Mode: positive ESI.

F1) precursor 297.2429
79.055|19 <C6H7+>
81.070|44 <C6H9+>
91.055|24 <C7H7+>
93.070|23 <C7H9+>
95.086|41 <C7H11+>
99.081|28 <C6H11O+>
105.070|38 <C8H9+>
107.086|26 <C8H11+>
109.102|16 <C8H13+>
119.086|26 <C9H11+>
121.101|23 <C9H13+>
131.086|16 <C10H11+>
145.102|15 <C11H13+>
147.117|100 <C11H15+>
-> Composition C18H33O3+; not identified further. Confidence 1.00. Retention time: 5.4 min.

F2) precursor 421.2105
101.059|4
106.066|12 <C7H8N+>
123.040|4
123.081|4 <C8H11O+>
150.054|19 <C6H9NNaO2+>
151.061|10
152.057|4
185.130|4
206.115|6 <C10H17NNaO2+>
209.079|5 <C9H14NaO4+>
251.128|4 <C14H19O4+>
419.276|12
419.310|16
421.210|100 <C23H30N2NaO4+ precursor>
-> Likely formula C23H30N2O4 ([M+Na]+, ion C23H30N2NaO4+). Likely class: Benzene and substituted derivatives. This ion alone may not settle the call. Confidence 0.92. Retention time: 5.4 min.

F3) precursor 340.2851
83.086|13 <C6H11+>
95.086|15 <C7H11+>
97.101|11 <C7H13+>
109.101|18 <C8H13+>
123.117|12 <C9H15+>
142.159|44 <C9H20N+>
147.117|13 <C11H15+>
154.123|24 <C9H16NO+>
172.133|20 <C9H18NO2+>
280.264|74 <C18H34NO+ (C2H4O2 lost)>
281.268|15
298.275|100 <C18H36NO2+ (C2H2O lost)>
299.278|22
340.286|48 <C20H38NO3+ precursor>
-> Likely formula C20H37NO3 ([M+H]+, ion C20H38NO3+). Likely class: Fatty Acyls. Confidence 0.78. Retention time: 5.6 min.

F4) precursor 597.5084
95.086|43 <C7H11+>
97.102|37 <C7H13+>
109.101|41 <C8H13+>
111.117|37 <C8H15+>
123.116|39 <C9H15+>
133.101|44 <C10H13+>
141.127|56 <C9H17O+>
155.143|72 <C10H19O+>
200.164|34
245.227|72 <C18H29+>
253.253|53 <C17H33O+>
263.237|87 <C18H31O+>
281.248|100 <C18H33O2+>
299.259|76 <C18H35O3+>
-> Composition C36H69O6+; not identified further. Likely class: Fatty Acyls. Confidence 0.93. Retention time: 5.6 min.

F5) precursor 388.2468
111.044|3 <C6H7O2+>
121.102|7 <C9H13+>
134.097|6 <C9H12N+>
148.112|12 <C10H14N+>
149.097|8 <C10H13O+>
167.107|6 <C10H15O2+>
176.108|16 <C11H14NO+>
194.118|19 <C11H16NO2+>
212.129|5 <C11H18NO3+>
216.100|8 <C11H15NNaO2+>
276.121|37 <C13H19NNaO4+>
277.127|6
328.224|8
388.247|100 <C21H35NNaO4+ precursor>
-> Composition C21H35NNaO4+; not identified further. This ion alone may not settle the call. Confidence 0.92. Retention time: 5.8 min.

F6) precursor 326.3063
81.071|25 <C6H9+>
93.070|26 <C7H9+>
95.086|32 <C7H11+>
103.055|32 <C8H7+>
105.070|100 <C8H9+>
121.101|22 <C9H13+>
131.049|54
135.117|21 <C10H15+>
145.066|21
155.086|28
169.102|29
197.095|22
308.295|50 <C20H38NO+ (H2O lost)>
309.281|31 <C20H37O2+ (NH3 lost)>
-> Composition C20H40NO2+; not identified further. Confidence 0.95. Retention time: 5.8 min.

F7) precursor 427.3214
107.086|23 <C8H11+>
133.100|17
135.118|17 <C10H15+>
145.101|30 <C11H13+>
147.117|20 <C11H15+>
149.132|19 <C11H17+>
161.097|37 <C11H13O+>
171.082|29 <C12H11O+>
189.092|84 <C12H13O2+>
283.170|23 <C19H23O2+>
365.286|17
380.389|59
409.310|100 <C28H41O2+ (H2O lost)>
410.315|27
-> Composition C28H43O3+; not identified further. Likely class: Steroids and steroid derivatives. Confidence 1.00. Retention time: 6.2 min.

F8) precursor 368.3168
81.071|20 <C6H9+>
95.086|25 <C7H11+>
109.102|32 <C8H13+>
123.042|28
133.101|19 <C10H13+>
142.159|36 <C9H20N+>
147.118|20
154.125|25
237.111|25
245.227|20
280.264|71 <C18H34NO+ (C4H8O2 lost)>
326.307|100 <C20H40NO2+ (C2H2O lost)>
327.311|21
368.318|73 <C22H42NO3+ precursor>
-> Composition C22H42NO3+; not identified further. Confidence 0.91. Retention time: 6.4 min.

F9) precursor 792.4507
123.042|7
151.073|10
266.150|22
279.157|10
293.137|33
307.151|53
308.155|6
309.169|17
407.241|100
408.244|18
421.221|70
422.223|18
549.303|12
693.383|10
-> Not annotated. Retention time: 6.6 min.

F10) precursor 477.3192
125.060|9 <C7H9O2+>
135.044|7 <C8H7O2+>
153.055|51 <C8H9O3+>
154.059|3
171.066|38 <C8H11O4+>
172.068|2
305.173|10 <C16H26NaO4+>
365.194|23 <C18H30NaO6+>
366.198|4
417.298|11 <C24H42NaO4+ (C2H4O2 lost)>
418.302|3
475.341|2
475.411|3
477.319|100 <C26H46NaO6+ precursor>
-> Likely formula C26H46O6 ([M+Na]+, ion C26H46NaO6+). Confidence 0.90. Retention time: 6.7 min.
Ranked candidates for C26H46O6 [M+Na]+: 6% CCCCC(CC)COC(=O)C1CCC(OC(C)=O)CC1C(=O)OCC(CC)CCCC (in silico); 4% CCCCC(CC)COC(=O)C1CC(OC(C)=O)CC(C(=O)OCC(CC)CCCC)C1 (in silico); 90% something else

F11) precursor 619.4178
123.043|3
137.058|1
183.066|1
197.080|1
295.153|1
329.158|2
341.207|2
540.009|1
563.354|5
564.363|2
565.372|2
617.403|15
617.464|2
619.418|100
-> No annotation. Retention time: 7.2 min.

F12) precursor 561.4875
81.071|83 <C6H9+>
95.086|90 <C7H11+>
97.101|51 <C7H13+>
107.085|49
109.101|100 <C8H13+>
121.102|53 <C9H13+>
123.117|49 <C9H15+>
133.102|71 <C10H13+>
135.116|54 <C10H15+>
147.116|74 <C11H15+>
149.133|55 <C11H17+>
161.133|60 <C12H17+>
245.227|53 <C18H29+>
561.487|91 <C36H65O4+ precursor>
-> Composition C36H65O4+; not identified further. Confidence 1.00. Retention time: 7.5 min.

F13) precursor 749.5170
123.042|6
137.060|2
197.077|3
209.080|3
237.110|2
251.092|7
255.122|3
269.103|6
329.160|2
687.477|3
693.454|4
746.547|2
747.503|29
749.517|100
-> Unassigned. Retention time: 7.7 min.

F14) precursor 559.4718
81.071|48 <C6H9+>
95.086|58 <C7H11+>
107.087|10
109.101|55 <C8H13+>
121.101|13 <C9H13+>
123.117|51 <C9H15+>
133.102|15 <C10H13+>
137.134|28 <C10H17+>
147.116|12
161.133|11 <C12H17+>
163.149|14 <C12H19+>
279.233|100 <C18H31O2+>
280.237|17
557.488|10
-> Composition C36H63O4+; not identified further. Likely class: Fatty Acyls. Confidence 0.91. Retention time: 7.8 min.

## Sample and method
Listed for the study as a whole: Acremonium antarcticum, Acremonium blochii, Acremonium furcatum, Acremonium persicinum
MS platform: impact HD
Study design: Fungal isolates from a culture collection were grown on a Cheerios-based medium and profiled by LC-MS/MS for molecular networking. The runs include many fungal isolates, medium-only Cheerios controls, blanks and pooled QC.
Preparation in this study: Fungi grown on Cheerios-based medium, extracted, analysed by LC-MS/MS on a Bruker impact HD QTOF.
Medium: Cheerios-based medium
Method: LC-MS/MS, Bruker impact HD
Project: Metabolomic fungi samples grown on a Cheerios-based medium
